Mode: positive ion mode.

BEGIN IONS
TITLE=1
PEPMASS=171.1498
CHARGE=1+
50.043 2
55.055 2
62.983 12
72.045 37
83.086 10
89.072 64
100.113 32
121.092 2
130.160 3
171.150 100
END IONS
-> Ion C9H19N2O+, likely [M+H]+ of C9H18N2O; structure open. Retention 7.8 min.
Annotated peaks: 171.150: C9H19N2O+ precursor; 100.113: C6H14N+; 89.072: C3H9N2O+; 83.086: C6H11+; 72.045: C3H6NO+

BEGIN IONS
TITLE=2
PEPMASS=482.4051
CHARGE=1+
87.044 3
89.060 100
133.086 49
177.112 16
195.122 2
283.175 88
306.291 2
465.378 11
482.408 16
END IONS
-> Ion C25H56NO7+, likely [M+NH4]+ of C25H52O7; structure open. Class: Organooxygen compounds. Retention 7.7 min.
Ranked candidates for C25H52O7 [M+NH4]+: CCCCCCCCCCCCCOCCOCCOCCOCCOCCOCCO (0.28); CCCCCCCCCCCC(C)OCCOCCOCCOCCOCCOCCO (in silico) (0.06); other (0.66)
Annotated peaks: 482.408: C25H56NO7+ precursor; 465.378: C25H53O7+; 283.175: C12H27O7+

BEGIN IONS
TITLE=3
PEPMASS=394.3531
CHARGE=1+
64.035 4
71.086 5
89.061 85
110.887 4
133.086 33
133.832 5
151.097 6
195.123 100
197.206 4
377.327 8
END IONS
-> Ion C21H48NO5+, likely [M+NH4]+ of C21H44O5; structure open. Class: Organooxygen compounds. Retention 7.7 min.
Ranked candidates for C21H44O5 [M+NH4]+: 2-[2-[2-(2-tridecoxyethoxy)ethoxy]ethoxy]ethanol, CCCCCCCCCCCCCOCCOCCOCCOCCO (0.09); 2-[2-[2-(2-tridecan-7-yloxyethoxy)ethoxy]ethoxy]ethanol, CCCCCCC(CCCCCC)OCCOCCOCCOCCO (0.06); CCCCCCCCCCCC(C)OCCOCCOCCOCCO (in silico) (0.04); other (0.81)
Annotated peaks: 377.327: C21H45O5+; 195.123: C8H19O5+; 151.097: C6H15O4+; 71.086: C5H11+

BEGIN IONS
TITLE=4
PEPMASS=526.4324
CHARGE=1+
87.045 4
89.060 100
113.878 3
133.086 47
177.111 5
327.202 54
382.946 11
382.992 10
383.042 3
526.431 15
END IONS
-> Ion C27H60NO8+, likely [M+NH4]+ of C27H56O8; structure open. Class: Organooxygen compounds. Retention 7.7 min.
Ranked candidates for C27H56O8 [M+NH4]+: CCCCCCCCCCCCCOCCOCCOCCOCCOCCOCCOCCO (0.19); CCCCCCCCCCCC(C)OCCOCCOCCOCCOCCOCCOCCO (in silico) (0.10); other (0.71)
Annotated peaks: 526.431: C27H60NO8+ precursor; 327.202: C14H31O8+

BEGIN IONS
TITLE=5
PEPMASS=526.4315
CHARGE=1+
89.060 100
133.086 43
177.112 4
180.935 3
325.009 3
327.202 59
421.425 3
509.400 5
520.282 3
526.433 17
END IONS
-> Ion C27H60NO8+, likely [M+NH4]+ of C27H56O8; structure open. Class: Organooxygen compounds. Retention 7.8 min.
Ranked candidates for C27H56O8 [M+NH4]+: CCCCCCCCCCCCCOCCOCCOCCOCCOCCOCCOCCO (0.19); CCCCCCCCCCCC(C)OCCOCCOCCOCCOCCOCCOCCO (in silico) (0.10); other (0.71)
Annotated peaks: 526.433: C27H60NO8+ precursor; 327.202: C14H31O8+

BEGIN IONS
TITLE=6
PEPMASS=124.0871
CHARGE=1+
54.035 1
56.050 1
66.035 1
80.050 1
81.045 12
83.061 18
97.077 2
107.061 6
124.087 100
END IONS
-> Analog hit: 5-methylcytosine | Cc1c[nH]c(=O)nc1N | [M+H]+ | delta -1.9793 | +CH2 -O. Formula C6H9N3, [M+H]+. The scaffold is a hypothesis. Retention 7.8 min.
Annotated peaks: 124.087: C6H10N3+ precursor; 107.061: C6H7N2+; 83.061: C4H7N2+; 81.045: C4H5N2+; 80.050: C5H6N+; 66.035: C4H4N+; 56.050: C3H6N+; 54.035: C3H4N+

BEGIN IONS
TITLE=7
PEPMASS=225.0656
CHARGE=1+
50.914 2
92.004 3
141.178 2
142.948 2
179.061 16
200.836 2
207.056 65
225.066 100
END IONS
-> Ion C13H9N2O2+, likely [M+H]+ of C13H8N2O2; structure open. Retention 7.7 min.
Ranked candidates: phenazine-1-carboxylic acid, O=C(O)c1cccc2nc3ccccc3nc12 as [M+H]+ (0.16); 2-(4-hydroxyphenylazo)benzoic acid, O=C(O)c1ccccc1N=Nc1ccc(O)cc1 as [M+H-H2O]+ (0.12); other (0.72)
Annotated peaks: 225.066: C13H9N2O2+ precursor; 207.056: C13H7N2O+; 179.061: C12H7N2+

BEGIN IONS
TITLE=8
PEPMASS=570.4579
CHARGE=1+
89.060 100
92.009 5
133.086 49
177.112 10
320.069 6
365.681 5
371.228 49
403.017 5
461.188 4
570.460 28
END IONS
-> Ion C29H64NO9+, likely [M+NH4]+ of C29H60O9; structure open. Class: Organooxygen compounds. Retention 7.7 min.
Ranked candidates for C29H60O9 [M+NH4]+: CCCCCCCCCCCC(C)OCCOCCOCCOCCOCCOCCOCCOCCO (0.26); CCCCCCCCCCCCCOCCOCCOCCOCCOCCOCCOCCOCCO (0.14); CCCCCCCCCCC(CC)OCCOCCOCCOCCOCCOCCOCCOCCO (in silico) (0.04); CCCCCCC(CCCCCC)OCCOCCOCCOCCOCCOCCOCCOCCO (in silico) (0.03); other (0.53)
Annotated peaks: 570.460: C29H64NO9+ precursor; 371.228: C16H35O9+; 177.112: C8H17O4+; 133.086: C6H13O3+; 89.060: C4H9O2+

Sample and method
Mass spectrometer: Q Exactive Focus
Preparation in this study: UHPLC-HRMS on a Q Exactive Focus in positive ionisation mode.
Study design: Training dataset for computational metabolomics workshops. Pseudomonas aeruginosa PA14 wild type is compared with an M1 mutant, alongside medium controls and pooled QC samples.
Sample metadata: run type: pooled QC; method: UHPLC-HRMS Q Exactive Focus positive mode
Study: PA M1 PA14 dataset workshop material
MassIVE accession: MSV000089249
